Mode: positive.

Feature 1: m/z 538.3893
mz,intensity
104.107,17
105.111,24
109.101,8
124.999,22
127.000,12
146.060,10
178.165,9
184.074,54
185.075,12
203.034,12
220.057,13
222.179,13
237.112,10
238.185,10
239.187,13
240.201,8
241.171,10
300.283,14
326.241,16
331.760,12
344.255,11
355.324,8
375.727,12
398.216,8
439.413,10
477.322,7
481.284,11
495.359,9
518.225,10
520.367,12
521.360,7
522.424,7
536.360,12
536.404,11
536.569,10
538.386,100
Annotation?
Lipid: LPC 19:0 (C27H56NO7P, [M+H]+). Observed at 641 s.
Annotated peaks: 538.386 = C27H57NO7P+ (precursor); 521.360 = C27H54O7P+; 237.112 = C13H17O4+; 220.057 = C4H15NO7P+; 146.060 = C9H8NO+; 127.000 = C5H3O4+; 124.999 = C2H6O4P+; 109.101 = C8H13+; 104.107 = C5H14NO+

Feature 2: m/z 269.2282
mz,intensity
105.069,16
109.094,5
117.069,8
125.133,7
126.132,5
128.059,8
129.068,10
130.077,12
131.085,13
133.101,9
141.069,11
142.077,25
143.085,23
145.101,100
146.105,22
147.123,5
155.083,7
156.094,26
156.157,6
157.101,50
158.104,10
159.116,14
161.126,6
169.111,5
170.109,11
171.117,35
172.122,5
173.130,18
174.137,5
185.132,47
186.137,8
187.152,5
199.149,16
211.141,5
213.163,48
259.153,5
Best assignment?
The ion is C20H29+. (p = 1.00). Observed at 669 s.
Annotated peaks: 213.163 = C16H21+; 199.149 = C15H19+; 185.132 = C14H17+; 171.117 = C13H15+; 159.116 = C12H15+; 157.101 = C12H13+; 145.101 = C11H13+; 143.085 = C11H11+; 141.069 = C11H9+; 133.101 = C10H13+; 131.085 = C10H11+; 129.068 = C10H9+; 125.133 = C9H17+; 117.069 = C9H9+; 105.069 = C8H9+

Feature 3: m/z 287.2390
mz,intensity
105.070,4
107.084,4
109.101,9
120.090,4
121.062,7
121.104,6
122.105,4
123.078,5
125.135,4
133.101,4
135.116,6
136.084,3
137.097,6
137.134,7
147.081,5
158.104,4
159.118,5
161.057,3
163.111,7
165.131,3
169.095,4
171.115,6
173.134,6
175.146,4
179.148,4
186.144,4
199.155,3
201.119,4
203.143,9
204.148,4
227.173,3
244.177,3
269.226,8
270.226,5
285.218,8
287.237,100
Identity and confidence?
The ion is C20H31O+. (p = 0.98). Observed at 700 s.
Annotated peaks: 287.237 = C20H31O+ (precursor); 269.226 = C20H29+; 203.143 = C14H19O+; 175.146 = C13H19+; 173.134 = C13H17+; 171.115 = C13H15+; 163.111 = C11H15O+; 159.118 = C12H15+; 147.081 = C10H11O+; 137.134 = C10H17+; 137.097 = C9H13O+; 135.116 = C10H15+; 133.101 = C10H13+; 123.078 = C8H11O+; 109.101 = C8H13+; 107.084 = C8H11+; 105.070 = C8H9+

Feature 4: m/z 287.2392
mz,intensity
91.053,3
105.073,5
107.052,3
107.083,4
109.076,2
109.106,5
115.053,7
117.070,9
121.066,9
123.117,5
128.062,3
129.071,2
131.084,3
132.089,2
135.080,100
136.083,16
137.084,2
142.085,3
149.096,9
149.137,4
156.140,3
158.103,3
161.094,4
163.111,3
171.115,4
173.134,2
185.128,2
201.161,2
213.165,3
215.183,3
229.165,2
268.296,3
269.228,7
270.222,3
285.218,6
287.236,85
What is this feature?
The ion is C20H31O+. (p = 0.94). Observed at 706 s.
Annotated peaks: 287.236 = C20H31O+ (precursor); 269.228 = C20H29+; 149.096 = C10H13O+; 135.080 = C9H11O+; 123.117 = C9H15+; 121.066 = C8H9O+; 117.070 = C9H9+; 115.053 = C9H7+

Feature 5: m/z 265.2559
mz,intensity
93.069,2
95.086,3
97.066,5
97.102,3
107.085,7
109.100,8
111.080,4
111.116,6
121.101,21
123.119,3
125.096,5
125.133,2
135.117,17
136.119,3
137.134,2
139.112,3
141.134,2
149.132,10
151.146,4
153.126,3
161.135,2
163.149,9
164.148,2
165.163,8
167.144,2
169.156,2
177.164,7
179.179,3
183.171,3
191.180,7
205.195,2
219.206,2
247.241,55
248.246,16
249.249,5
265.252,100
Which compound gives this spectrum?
The ion is C18H33O+. (p = 1.00). Observed at 714 s.
Annotated peaks: 265.252 = C18H33O+ (precursor); 247.241 = C18H31+; 205.195 = C15H25+; 191.180 = C14H23+; 179.179 = C13H23+; 177.164 = C13H21+; 165.163 = C12H21+; 163.149 = C12H19+; 153.126 = C10H17O+; 149.132 = C11H17+; 139.112 = C9H15O+; 135.117 = C10H15+; 125.096 = C8H13O+; 121.101 = C9H13+; 111.116 = C8H15+; 111.080 = C7H11O+; 109.100 = C8H13+; 107.085 = C8H11+; 97.102 = C7H13+; 97.066 = C6H9O+; 95.086 = C7H11+; 93.069 = C7H9+

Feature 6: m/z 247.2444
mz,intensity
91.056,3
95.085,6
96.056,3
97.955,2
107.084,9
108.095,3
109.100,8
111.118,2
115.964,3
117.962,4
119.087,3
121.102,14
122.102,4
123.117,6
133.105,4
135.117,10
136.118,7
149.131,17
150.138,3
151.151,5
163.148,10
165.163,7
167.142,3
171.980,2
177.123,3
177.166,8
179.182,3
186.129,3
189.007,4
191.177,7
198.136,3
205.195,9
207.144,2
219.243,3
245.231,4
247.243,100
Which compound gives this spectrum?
The ion is C18H31+. (p = 1.00). Observed at 714 s.
Annotated peaks: 247.243 = C18H31+ (precursor); 205.195 = C15H25+; 191.177 = C14H23+; 165.163 = C12H21+; 163.148 = C12H19+; 149.131 = C11H17+; 135.117 = C10H15+; 123.117 = C9H15+; 121.102 = C9H13+; 111.118 = C8H15+; 109.100 = C8H13+; 107.084 = C8H11+; 95.085 = C7H11+; 91.056 = C7H7+

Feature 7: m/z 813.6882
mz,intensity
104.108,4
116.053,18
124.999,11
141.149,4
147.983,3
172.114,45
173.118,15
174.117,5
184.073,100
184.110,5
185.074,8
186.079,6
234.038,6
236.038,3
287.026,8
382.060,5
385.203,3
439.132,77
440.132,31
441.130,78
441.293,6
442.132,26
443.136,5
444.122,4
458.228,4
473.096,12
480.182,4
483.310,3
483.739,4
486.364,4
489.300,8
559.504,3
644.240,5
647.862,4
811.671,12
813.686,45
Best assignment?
Lipid: SM 42:2;O2 (C47H93N2O6P, [M+H]+). Observed at 723 s.
Annotated peaks: 813.686 = C47H94N2O6P+ (precursor); 184.073 = C5H15NO4P+; 104.108 = C5H14NO+

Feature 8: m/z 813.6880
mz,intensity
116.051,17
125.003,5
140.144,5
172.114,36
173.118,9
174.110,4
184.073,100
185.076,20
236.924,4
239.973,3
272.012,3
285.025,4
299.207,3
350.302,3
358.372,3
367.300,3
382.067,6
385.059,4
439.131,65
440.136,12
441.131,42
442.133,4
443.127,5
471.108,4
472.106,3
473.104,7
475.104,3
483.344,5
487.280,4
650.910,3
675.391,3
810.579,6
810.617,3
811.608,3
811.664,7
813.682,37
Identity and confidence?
Level 3: SM 42:2;O2 | C47H93N2O6P | [M+H]+. Observed at 724 s.
Annotated peaks: 813.682 = C47H94N2O6P+ (precursor); 184.073 = C5H15NO4P+; 174.110 = C8H16NO3+; 140.144 = C9H18N+

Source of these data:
Source given for the study: mixed oral bacterial isolates
MS platform: maXis
Sample: material: biofilm extract
Dataset: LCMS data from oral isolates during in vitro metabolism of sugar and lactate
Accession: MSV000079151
